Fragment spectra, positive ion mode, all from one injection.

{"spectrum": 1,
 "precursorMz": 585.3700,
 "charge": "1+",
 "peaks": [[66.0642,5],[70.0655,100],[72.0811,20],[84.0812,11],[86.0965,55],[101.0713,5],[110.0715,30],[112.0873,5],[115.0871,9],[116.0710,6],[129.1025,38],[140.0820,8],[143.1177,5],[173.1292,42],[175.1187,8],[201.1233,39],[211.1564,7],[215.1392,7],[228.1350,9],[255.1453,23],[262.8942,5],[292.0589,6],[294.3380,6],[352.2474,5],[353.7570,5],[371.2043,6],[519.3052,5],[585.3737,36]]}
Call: Likely formula C26H48N8O7 ([M+H]+, ion C26H49N8O7+). Estimated probability 0.97. tR 1.9 min.
Peak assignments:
  585.3737 C26H49N8O7+ (precursor)
  519.3052 C24H39N8O5+
  371.2043 C15H27N6O5+
  228.1350 C10H18N3O3+
  215.1392 C10H19N2O3+
  211.1564 C10H19N4O+
  201.1233 C9H17N2O3+
  175.1187 C6H15N4O2+
  173.1292 C8H17N2O2+
  143.1177 C7H15N2O+
  140.0820 C6H10N3O+
  116.0710 C5H10NO2+
  115.0871 C5H11N2O+
  112.0873 C5H10N3+
  110.0715 C5H8N3+
  101.0713 C4H9N2O+
  86.0965 C5H12N+
  84.0812 C5H10N+
  72.0811 C4H10N+
  70.0655 C4H8N+

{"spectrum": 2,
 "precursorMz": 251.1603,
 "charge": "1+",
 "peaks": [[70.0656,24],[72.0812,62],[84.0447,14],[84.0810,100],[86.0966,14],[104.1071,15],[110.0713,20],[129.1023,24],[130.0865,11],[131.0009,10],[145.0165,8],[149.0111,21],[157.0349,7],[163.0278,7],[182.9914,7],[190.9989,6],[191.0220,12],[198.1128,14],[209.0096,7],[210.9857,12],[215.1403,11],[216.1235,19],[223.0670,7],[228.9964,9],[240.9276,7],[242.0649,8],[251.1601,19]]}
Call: Likely formula C10H22N2O5 ([M+H]+, ion C10H23N2O5+). Estimated probability 0.91. tR 0.2 min.
Peak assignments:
  251.1601 C10H23N2O5+ (precursor)
  216.1235 C10H18NO4+
  215.1403 C10H19N2O3+
  198.1128 C10H16NO3+
  130.0865 C6H12NO2+
  104.1071 C5H14NO+
  86.0966 C5H12N+
  84.0810 C5H10N+
  84.0447 C4H6NO+
  72.0812 C4H10N+
  70.0656 C4H8N+

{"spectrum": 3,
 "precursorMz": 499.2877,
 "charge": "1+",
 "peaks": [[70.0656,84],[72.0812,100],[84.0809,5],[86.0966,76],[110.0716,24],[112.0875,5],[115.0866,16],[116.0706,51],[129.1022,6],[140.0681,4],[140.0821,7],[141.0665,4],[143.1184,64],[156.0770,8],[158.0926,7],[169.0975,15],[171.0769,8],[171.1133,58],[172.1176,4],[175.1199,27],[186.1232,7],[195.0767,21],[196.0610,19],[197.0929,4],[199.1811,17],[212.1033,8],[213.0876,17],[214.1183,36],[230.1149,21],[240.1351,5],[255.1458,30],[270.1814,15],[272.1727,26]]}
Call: Ion formula C22H39N6O7+; adduct and structure open. Estimated probability 0.95. tR 1.9 min.
Peak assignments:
  272.1727 C11H22N5O3+
  270.1814 C13H24N3O3+
  255.1458 C11H19N4O3+
  240.1351 C11H18N3O3+
  214.1183 C9H16N3O3+
  212.1033 C9H14N3O3+
  199.1811 C11H23N2O+
  197.0929 C9H13N2O3+
  196.0610 C9H10NO4+
  195.0767 C9H11N2O3+
  186.1232 C8H16N3O2+
  175.1199 C6H15N4O2+
  171.1133 C8H15N2O2+
  171.0769 C7H11N2O3+
  169.0975 C8H13N2O2+
  158.0926 C6H12N3O2+
  156.0770 C6H10N3O2+
  143.1184 C7H15N2O+
  141.0665 C6H9N2O2+
  140.0821 C6H10N3O+
  116.0706 C5H10NO2+
  115.0866 C5H11N2O+
  112.0875 C5H10N3+
  110.0716 C5H8N3+
  86.0966 C5H12N+
  84.0809 C5H10N+
  72.0812 C4H10N+
  70.0656 C4H8N+

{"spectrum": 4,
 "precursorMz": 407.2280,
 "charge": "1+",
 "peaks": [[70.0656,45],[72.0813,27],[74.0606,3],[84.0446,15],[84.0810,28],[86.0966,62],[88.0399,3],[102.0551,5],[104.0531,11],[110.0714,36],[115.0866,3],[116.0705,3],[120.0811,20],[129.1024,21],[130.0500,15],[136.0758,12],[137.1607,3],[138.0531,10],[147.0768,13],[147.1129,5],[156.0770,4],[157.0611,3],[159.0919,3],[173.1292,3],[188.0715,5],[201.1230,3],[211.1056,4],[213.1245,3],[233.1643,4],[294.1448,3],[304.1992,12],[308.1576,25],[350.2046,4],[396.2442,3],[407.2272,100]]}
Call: Likely formula C18H32N4O5 ([M+Na]+, ion C18H32N4NaO5+). Estimated probability 0.92. tR 2.0 min.
Peak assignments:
  407.2272 C18H32N4NaO5+ (precursor)
  350.2046 C16H29N3NaO4+
  308.1576 C13H23N3NaO4+
  304.1992 C15H27N3NaO2+
  294.1448 C14H20N3O4+
  233.1643 C14H21N2O+
  211.1056 C8H16N2NaO3+
  201.1230 C9H17N2O3+
  188.0715 C11H10NO2+
  173.1292 C8H17N2O2+
  159.0919 C10H11N2+
  157.0611 C6H9N2O3+
  156.0770 C6H10N3O2+
  147.1129 C6H15N2O2+
  147.0768 C5H11N2O3+
  138.0531 C5H9NNaO2+
  136.0758 C8H10NO+
  130.0500 C5H8NO3+
  120.0811 C8H10N+
  116.0705 C5H10NO2+
  115.0866 C5H11N2O+
  110.0714 C5H8N3+
  102.0551 C4H8NO2+
  88.0399 C3H6NO2+
  86.0966 C5H12N+
  84.0810 C5H10N+
  84.0446 C4H6NO+
  74.0606 C3H8NO+
  72.0813 C4H10N+
  70.0656 C4H8N+

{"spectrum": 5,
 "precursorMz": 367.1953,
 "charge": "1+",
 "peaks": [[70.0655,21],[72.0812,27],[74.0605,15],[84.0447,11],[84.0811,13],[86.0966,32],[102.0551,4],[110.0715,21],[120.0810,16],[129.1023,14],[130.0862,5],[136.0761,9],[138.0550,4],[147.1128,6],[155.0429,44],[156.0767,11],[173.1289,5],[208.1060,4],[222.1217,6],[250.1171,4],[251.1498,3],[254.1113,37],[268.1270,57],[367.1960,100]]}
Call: Likely formula C15H28N4O5 ([M+Na]+, ion C15H28N4NaO5+). Estimated probability 0.94. tR 2.0 min.
Peak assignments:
  367.1960 C15H28N4NaO5+ (precursor)
  268.1270 C10H19N3NaO4+
  254.1113 C9H17N3NaO4+
  251.1498 C12H19N4O2+
  250.1171 C10H17N3NaO3+
  222.1217 C9H17N3NaO2+
  208.1060 C8H15N3NaO2+
  173.1289 C8H17N2O2+
  156.0767 C6H10N3O2+
  155.0429 C4H8N2NaO3+
  147.1128 C6H15N2O2+
  138.0550 C7H8NO2+
  136.0761 C8H10NO+
  130.0862 C6H12NO2+
  120.0810 C8H10N+
  110.0715 C5H8N3+
  102.0551 C4H8NO2+
  86.0966 C5H12N+
  84.0811 C5H10N+
  84.0447 C4H6NO+
  74.0605 C3H8NO+
  72.0812 C4H10N+
  70.0655 C4H8N+

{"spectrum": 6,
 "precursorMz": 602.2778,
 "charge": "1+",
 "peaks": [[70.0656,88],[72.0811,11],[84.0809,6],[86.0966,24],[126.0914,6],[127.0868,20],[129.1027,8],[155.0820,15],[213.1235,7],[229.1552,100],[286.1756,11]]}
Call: Ion formula C24H40N7O11+; adduct and structure open. Likely class: Polypeptides. Estimated probability 0.98. tR 2.0 min.
Peak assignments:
  286.1756 C13H24N3O4+
  229.1552 C11H21N2O3+
  213.1235 C10H17N2O3+
  155.0820 C7H11N2O2+
  127.0868 C6H11N2O+
  126.0914 C7H12NO+
  86.0966 C5H12N+
  84.0809 C5H10N+
  72.0811 C4H10N+
  70.0656 C4H8N+

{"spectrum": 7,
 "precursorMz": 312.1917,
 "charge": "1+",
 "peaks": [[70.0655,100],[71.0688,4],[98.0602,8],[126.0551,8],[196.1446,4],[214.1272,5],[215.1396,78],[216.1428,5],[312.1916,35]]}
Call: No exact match. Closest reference: prolylprolyllysine, NCCCCC(NC(=O)C1CCCN1C(=O)C1CCCN1)C(=O)O ([M+H]+ 341.2183), shifted by -29.0265 (-CH3N). 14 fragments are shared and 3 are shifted. So [M+H]+ of C15H25N3O4. Treat the relationship as a lead only. tR 0.6 min.
Peak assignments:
  312.1916 C15H26N3O4+ (precursor)
  215.1396 C10H19N2O3+
  126.0551 C6H8NO2+
  98.0602 C5H8NO+
  70.0655 C4H8N+

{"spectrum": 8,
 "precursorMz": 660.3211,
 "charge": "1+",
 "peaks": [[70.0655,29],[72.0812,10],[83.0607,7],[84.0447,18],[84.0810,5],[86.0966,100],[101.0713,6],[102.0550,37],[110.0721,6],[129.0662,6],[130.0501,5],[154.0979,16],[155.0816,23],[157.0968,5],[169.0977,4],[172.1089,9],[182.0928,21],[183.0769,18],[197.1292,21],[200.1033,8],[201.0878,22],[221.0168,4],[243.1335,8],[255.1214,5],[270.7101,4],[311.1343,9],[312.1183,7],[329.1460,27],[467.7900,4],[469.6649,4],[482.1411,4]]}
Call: Likely formula C27H45N7O12 ([M+H]+, ion C27H46N7O12+). Estimated probability 0.92. tR 2.0 min.
Peak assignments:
  243.1335 C11H19N2O4+
  200.1033 C8H14N3O3+
  197.1292 C10H17N2O2+
  183.0769 C8H11N2O3+
  182.0928 C8H12N3O2+
  172.1089 C7H14N3O2+
  169.0977 C8H13N2O2+
  157.0968 C7H13N2O2+
  155.0816 C7H11N2O2+
  154.0979 C7H12N3O+
  130.0501 C5H8NO3+
  129.0662 C5H9N2O2+
  110.0721 C5H8N3+
  102.0550 C4H8NO2+
  101.0713 C4H9N2O+
  86.0966 C5H12N+
  84.0810 C5H10N+
  84.0447 C4H6NO+
  83.0607 C4H7N2+
  72.0812 C4H10N+
  70.0655 C4H8N+

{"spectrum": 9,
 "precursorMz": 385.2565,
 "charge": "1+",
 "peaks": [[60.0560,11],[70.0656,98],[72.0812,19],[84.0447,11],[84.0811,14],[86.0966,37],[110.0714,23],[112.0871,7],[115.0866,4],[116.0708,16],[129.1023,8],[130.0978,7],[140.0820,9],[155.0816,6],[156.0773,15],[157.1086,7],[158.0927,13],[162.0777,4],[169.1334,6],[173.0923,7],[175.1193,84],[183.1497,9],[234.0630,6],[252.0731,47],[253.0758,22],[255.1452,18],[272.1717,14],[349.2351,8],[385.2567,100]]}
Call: Likely formula C17H32N6O4 ([M+H]+, ion C17H33N6O4+). Likely class: Polypeptides. Estimated probability 0.96. tR 1.0 min.
Structure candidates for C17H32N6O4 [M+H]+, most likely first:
  leucylprolylarginine, CC(C)CC(N)C(=O)N1CCCC1C(=O)NC(CCCN=C(N)N)C(=O)O: 0.18
  Ile-Pro-Arg, CCC(C)C(N)C(=O)N1CCCC1C(=O)NC(CCCN=C(N)N)C(=O)O: 0.12
  other: 0.70
Peak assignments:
  385.2567 C17H33N6O4+ (precursor)
  349.2351 C17H29N6O2+
  272.1717 C11H22N5O3+
  255.1452 C11H19N4O3+
  183.1497 C10H19N2O+
  175.1193 C6H15N4O2+
  173.0923 C7H13N2O3+
  169.1334 C9H17N2O+
  162.0777 C7H8N5+
  158.0927 C6H12N3O2+
  157.1086 C6H13N4O+
  156.0773 C6H10N3O2+
  155.0816 C7H11N2O2+
  140.0820 C6H10N3O+
  130.0978 C5H12N3O+
  116.0708 C5H10NO2+
  115.0866 C5H11N2O+
  112.0871 C5H10N3+
  110.0714 C5H8N3+
  86.0966 C5H12N+
  84.0811 C5H10N+
  84.0447 C4H6NO+
  72.0812 C4H10N+
  70.0656 C4H8N+

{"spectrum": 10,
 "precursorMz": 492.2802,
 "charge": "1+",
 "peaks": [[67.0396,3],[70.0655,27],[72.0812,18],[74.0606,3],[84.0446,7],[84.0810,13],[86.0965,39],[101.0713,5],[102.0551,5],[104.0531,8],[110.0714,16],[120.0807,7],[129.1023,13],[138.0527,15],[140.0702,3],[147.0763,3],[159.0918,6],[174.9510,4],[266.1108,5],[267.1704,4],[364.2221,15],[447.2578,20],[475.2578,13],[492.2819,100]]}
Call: Likely formula C22H39N5O6 ([M+Na]+, ion C22H39N5NaO6+). Likely class: Polypeptides. This ion alone may not settle the call. Estimated probability 0.92. tR 1.9 min.
Peak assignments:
  492.2819 C22H39N5NaO6+ (precursor)
  447.2578 C21H36N4NaO5+
  267.1704 C14H23N2O3+
  159.0918 C10H11N2+
  147.0763 C5H11N2O3+
  140.0702 C7H10NO2+
  138.0527 C5H9NNaO2+
  120.0807 C8H10N+
  110.0714 C5H8N3+
  102.0551 C4H8NO2+
  101.0713 C4H9N2O+
  86.0965 C5H12N+
  84.0810 C5H10N+
  84.0446 C4H6NO+
  74.0606 C3H8NO+
  72.0812 C4H10N+
  70.0655 C4H8N+

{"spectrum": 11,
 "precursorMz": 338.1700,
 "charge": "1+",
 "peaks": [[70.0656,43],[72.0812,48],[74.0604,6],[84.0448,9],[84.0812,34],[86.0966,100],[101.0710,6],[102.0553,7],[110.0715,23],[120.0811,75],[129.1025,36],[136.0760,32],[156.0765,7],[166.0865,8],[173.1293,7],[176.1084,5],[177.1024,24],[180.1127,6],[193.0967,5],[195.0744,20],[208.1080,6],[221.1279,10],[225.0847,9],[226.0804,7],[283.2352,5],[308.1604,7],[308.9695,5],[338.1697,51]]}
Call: Likely formula C16H23N3O5 ([M+H]+, ion C16H24N3O5+). Estimated probability 0.90. tR 1.2 min.
Peak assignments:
  338.1697 C16H24N3O5+ (precursor)
  308.1604 C15H22N3O4+
  221.1279 C12H17N2O2+
  208.1080 C10H14N3O2+
  193.0967 C10H13N2O2+
  180.1127 C9H14N3O+
  177.1024 C10H13N2O+
  173.1293 C8H17N2O2+
  166.0865 C9H12NO2+
  156.0765 C6H10N3O2+
  136.0760 C8H10NO+
  120.0811 C8H10N+
  110.0715 C5H8N3+
  102.0553 C4H8NO2+
  101.0710 C4H9N2O+
  86.0966 C5H12N+
  84.0812 C5H10N+
  84.0448 C4H6NO+
  74.0604 C3H8NO+
  72.0812 C4H10N+
  70.0656 C4H8N+

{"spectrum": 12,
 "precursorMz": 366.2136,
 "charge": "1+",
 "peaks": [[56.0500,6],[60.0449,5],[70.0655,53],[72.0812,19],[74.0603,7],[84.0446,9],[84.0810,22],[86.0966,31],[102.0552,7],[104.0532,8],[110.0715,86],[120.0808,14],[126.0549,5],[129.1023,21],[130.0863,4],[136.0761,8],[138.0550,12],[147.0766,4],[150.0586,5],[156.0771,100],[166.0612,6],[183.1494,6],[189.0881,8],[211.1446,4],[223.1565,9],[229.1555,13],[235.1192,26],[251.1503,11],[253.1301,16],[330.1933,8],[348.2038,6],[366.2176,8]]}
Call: Likely formula C17H27N5O4 ([M+H]+, ion C17H28N5O4+). Estimated probability 0.95. tR 0.5 min.
Structure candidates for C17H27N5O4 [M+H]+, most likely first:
  CC(C)CC(N)C(=O)N1CCCC1C(=O)NC(Cc1cnc[nH]1)C(=O)O: 0.49
  CCC(C)C(N)C(=O)N1CCCC1C(=O)NC(Cc1cnc[nH]1)C(=O)O: 0.06
  other: 0.45
Peak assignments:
  366.2176 C17H28N5O4+ (precursor)
  348.2038 C17H26N5O3+
  330.1933 C17H24N5O2+
  253.1301 C11H17N4O3+
  251.1503 C12H19N4O2+
  235.1192 C11H15N4O2+
  229.1555 C11H21N2O3+
  223.1565 C11H19N4O+
  211.1446 C11H19N2O2+
  189.0881 C7H13N2O4+
  183.1494 C10H19N2O+
  166.0612 C7H8N3O2+
  156.0771 C6H10N3O2+
  147.0766 C5H11N2O3+
  138.0550 C7H8NO2+
  136.0761 C8H10NO+
  130.0863 C6H12NO2+
  126.0549 C6H8NO2+
  120.0808 C8H10N+
  110.0715 C5H8N3+
  102.0552 C4H8NO2+
  86.0966 C5H12N+
  84.0810 C5H10N+
  84.0446 C4H6NO+
  74.0603 C3H8NO+
  72.0812 C4H10N+
  70.0655 C4H8N+
  60.0449 C2H6NO+
  56.0500 C3H6N+

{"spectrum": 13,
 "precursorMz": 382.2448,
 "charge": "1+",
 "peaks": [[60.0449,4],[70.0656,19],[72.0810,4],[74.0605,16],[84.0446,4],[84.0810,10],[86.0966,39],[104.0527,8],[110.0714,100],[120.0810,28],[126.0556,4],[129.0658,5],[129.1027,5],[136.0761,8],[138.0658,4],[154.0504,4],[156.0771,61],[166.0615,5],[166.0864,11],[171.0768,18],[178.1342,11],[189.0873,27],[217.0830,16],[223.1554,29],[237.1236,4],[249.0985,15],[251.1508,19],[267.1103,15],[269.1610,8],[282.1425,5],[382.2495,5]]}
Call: Likely formula C18H31N5O4 ([M+H]+, ion C18H32N5O4+). Likely class: Polypeptides. Estimated probability 0.97. tR 1.4 min.
Peak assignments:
  382.2495 C18H32N5O4+ (precursor)
  269.1610 C12H21N4O3+
  267.1103 C11H15N4O4+
  251.1508 C12H19N4O2+
  237.1236 C12H17N2O3+
  223.1554 C11H19N4O+
  189.0873 C7H13N2O4+
  178.1342 C10H16N3+
  171.0768 C7H11N2O3+
  166.0864 C9H12NO2+
  166.0615 C7H8N3O2+
  156.0771 C6H10N3O2+
  154.0504 C7H8NO3+
  138.0658 C6H8N3O+
  136.0761 C8H10NO+
  129.0658 C5H9N2O2+
  126.0556 C6H8NO2+
  120.0810 C8H10N+
  110.0714 C5H8N3+
  86.0966 C5H12N+
  84.0810 C5H10N+
  84.0446 C4H6NO+
  74.0605 C3H8NO+
  72.0810 C4H10N+
  70.0656 C4H8N+
  60.0449 C2H6NO+

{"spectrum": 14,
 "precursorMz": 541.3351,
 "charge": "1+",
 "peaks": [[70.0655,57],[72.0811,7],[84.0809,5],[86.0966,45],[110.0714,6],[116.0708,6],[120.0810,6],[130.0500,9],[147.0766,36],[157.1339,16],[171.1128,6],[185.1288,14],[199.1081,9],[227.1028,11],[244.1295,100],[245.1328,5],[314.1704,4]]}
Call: Likely formula C25H44N6O7 ([M+H]+, ion C25H45N6O7+). Likely class: Polypeptides. Estimated probability 0.97. tR 2.6 min.
Peak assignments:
  244.1295 C10H18N3O4+
  227.1028 C10H15N2O4+
  199.1081 C9H15N2O3+
  185.1288 C9H17N2O2+
  171.1128 C8H15N2O2+
  157.1339 C8H17N2O+
  147.0766 C5H11N2O3+
  130.0500 C5H8NO3+
  120.0810 C8H10N+
  116.0708 C5H10NO2+
  110.0714 C5H8N3+
  86.0966 C5H12N+
  84.0809 C5H10N+
  72.0811 C4H10N+
  70.0655 C4H8N+

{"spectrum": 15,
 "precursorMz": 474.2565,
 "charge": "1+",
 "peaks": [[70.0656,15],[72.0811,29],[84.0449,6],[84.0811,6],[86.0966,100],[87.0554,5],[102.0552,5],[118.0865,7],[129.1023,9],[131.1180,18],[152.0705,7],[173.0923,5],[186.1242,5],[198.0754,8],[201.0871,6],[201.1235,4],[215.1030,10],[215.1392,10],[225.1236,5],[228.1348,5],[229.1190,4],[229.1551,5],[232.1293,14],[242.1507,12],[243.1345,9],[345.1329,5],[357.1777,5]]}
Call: Likely formula C20H35N5O8 ([M+H]+, ion C20H36N5O8+). Estimated probability 0.93. tR 1.6 min.
Structure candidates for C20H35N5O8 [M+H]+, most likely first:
  CC(C)CC(N)C(=O)NC(CCC(=O)O)C(=O)NC(CC(N)=O)C(=O)NC(C(=O)O)C(C)C (in silico): 0.12
  other: 0.88
Peak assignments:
  357.1777 C15H25N4O6+
  243.1345 C11H19N2O4+
  242.1507 C11H20N3O3+
  232.1293 C9H18N3O4+
  229.1551 C11H21N2O3+
  229.1190 C10H17N2O4+
  228.1348 C10H18N3O3+
  225.1236 C11H17N2O3+
  215.1392 C10H19N2O3+
  215.1030 C9H15N2O4+
  201.1235 C9H17N2O3+
  201.0871 C8H13N2O4+
  186.1242 C8H16N3O2+
  173.0923 C7H13N2O3+
  152.0705 C8H10NO2+
  131.1180 C6H15N2O+
  118.0865 C5H12NO2+
  102.0552 C4H8NO2+
  87.0554 C3H7N2O+
  86.0966 C5H12N+
  84.0811 C5H10N+
  84.0449 C4H6NO+
  72.0811 C4H10N+
  70.0656 C4H8N+

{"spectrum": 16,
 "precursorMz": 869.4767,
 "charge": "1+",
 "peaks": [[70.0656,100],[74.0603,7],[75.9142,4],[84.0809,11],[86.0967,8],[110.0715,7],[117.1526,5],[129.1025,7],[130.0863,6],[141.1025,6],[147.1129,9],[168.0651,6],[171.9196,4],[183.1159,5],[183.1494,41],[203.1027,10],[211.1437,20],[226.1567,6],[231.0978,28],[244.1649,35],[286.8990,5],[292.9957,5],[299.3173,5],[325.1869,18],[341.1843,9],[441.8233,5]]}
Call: Ion formula C38H65N10O13+; adduct and structure open. Likely class: Polypeptides. Estimated probability 0.94. tR 2.3 min.
Peak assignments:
  341.1843 C16H21N8O+
  299.3173 C17H39N4+
  231.0978 C9H15N2O5+
  211.1437 C11H19N2O2+
  203.1027 C8H15N2O4+
  183.1494 C10H19N2O+
  168.0651 C8H10NO3+
  147.1129 C6H15N2O2+
  141.1025 C7H13N2O+
  130.0863 C6H12NO2+
  110.0715 C5H8N3+
  86.0967 C5H12N+
  84.0809 C5H10N+
  74.0603 C3H8NO+
  70.0656 C4H8N+

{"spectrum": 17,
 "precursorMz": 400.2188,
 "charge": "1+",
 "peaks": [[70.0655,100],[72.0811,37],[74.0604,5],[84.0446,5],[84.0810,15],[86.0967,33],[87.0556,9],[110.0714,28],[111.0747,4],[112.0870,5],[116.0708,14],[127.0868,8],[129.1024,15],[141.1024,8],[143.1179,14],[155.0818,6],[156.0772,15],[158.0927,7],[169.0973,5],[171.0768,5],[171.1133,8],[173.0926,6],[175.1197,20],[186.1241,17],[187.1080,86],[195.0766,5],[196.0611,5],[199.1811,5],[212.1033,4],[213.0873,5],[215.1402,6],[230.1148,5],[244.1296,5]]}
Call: Likely formula C17H29N5O6 ([M+H]+, ion C17H30N5O6+). Estimated probability 0.95. tR 0.5 min.
Structure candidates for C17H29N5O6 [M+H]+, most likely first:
  CC(NC(=O)C1CCCN1C(=O)C(NC(=O)C(N)CC(N)=O)C(C)C)C(=O)O (in silico): 0.18
  other: 0.82
Peak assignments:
  244.1296 C10H18N3O4+
  215.1402 C10H19N2O3+
  213.0873 C9H13N2O4+
  212.1033 C9H14N3O3+
  199.1811 C11H23N2O+
  195.0766 C9H11N2O3+
  187.1080 C8H15N2O3+
  186.1241 C8H16N3O2+
  175.1197 C6H15N4O2+
  173.0926 C7H13N2O3+
  171.1133 C8H15N2O2+
  171.0768 C7H11N2O3+
  169.0973 C8H13N2O2+
  158.0927 C6H12N3O2+
  156.0772 C6H10N3O2+
  155.0818 C7H11N2O2+
  143.1179 C7H15N2O+
  141.1024 C7H13N2O+
  127.0868 C6H11N2O+
  116.0708 C5H10NO2+
  112.0870 C5H10N3+
  110.0714 C5H8N3+
  87.0556 C3H7N2O+
  86.0967 C5H12N+
  84.0810 C5H10N+
  84.0446 C4H6NO+
  74.0604 C3H8NO+
  72.0811 C4H10N+
  70.0655 C4H8N+

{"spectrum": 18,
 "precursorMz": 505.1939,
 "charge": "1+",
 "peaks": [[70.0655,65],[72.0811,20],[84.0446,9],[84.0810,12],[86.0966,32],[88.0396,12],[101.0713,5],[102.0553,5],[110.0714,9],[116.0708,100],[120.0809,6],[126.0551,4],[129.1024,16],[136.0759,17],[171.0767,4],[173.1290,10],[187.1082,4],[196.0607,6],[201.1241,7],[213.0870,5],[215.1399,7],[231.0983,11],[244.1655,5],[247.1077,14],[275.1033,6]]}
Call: Likely formula C23H28N4O9 ([M+H]+, ion C23H29N4O9+). Likely class: Polypeptides. Estimated probability 0.97. tR 2.3 min.
Structure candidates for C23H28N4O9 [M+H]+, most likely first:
  O=C(O)CC(NC(=O)C(Cc1ccc(O)cc1)NC(=O)C1CCC(=O)N1)C(=O)N1CCCC1C(=O)O (in silico): 0.20
  other: 0.80
Peak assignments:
  275.1033 C14H15N2O4+
  247.1077 C13H15N2O3+
  244.1655 C11H22N3O3+
  231.0983 C9H15N2O5+
  215.1399 C10H19N2O3+
  213.0870 C9H13N2O4+
  201.1241 C9H17N2O3+
  196.0607 C9H10NO4+
  187.1082 C8H15N2O3+
  173.1290 C8H17N2O2+
  171.0767 C7H11N2O3+
  136.0759 C8H10NO+
  126.0551 C6H8NO2+
  120.0809 C8H10N+
  116.0708 C5H10NO2+
  110.0714 C5H8N3+
  102.0553 C4H8NO2+
  101.0713 C4H9N2O+
  88.0396 C3H6NO2+
  86.0966 C5H12N+
  84.0810 C5H10N+
  84.0446 C4H6NO+
  72.0811 C4H10N+
  70.0655 C4H8N+

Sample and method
Organism or sample type: Mus musculus
Acquired on: Q Exactive
Sample metadata: material: jejunum; method: reverse phase C18, positive ESI, Q Exactive; extract: methanol-water (1:1)
Dataset: ABX 3D Mouse Plates 1-16
MassIVE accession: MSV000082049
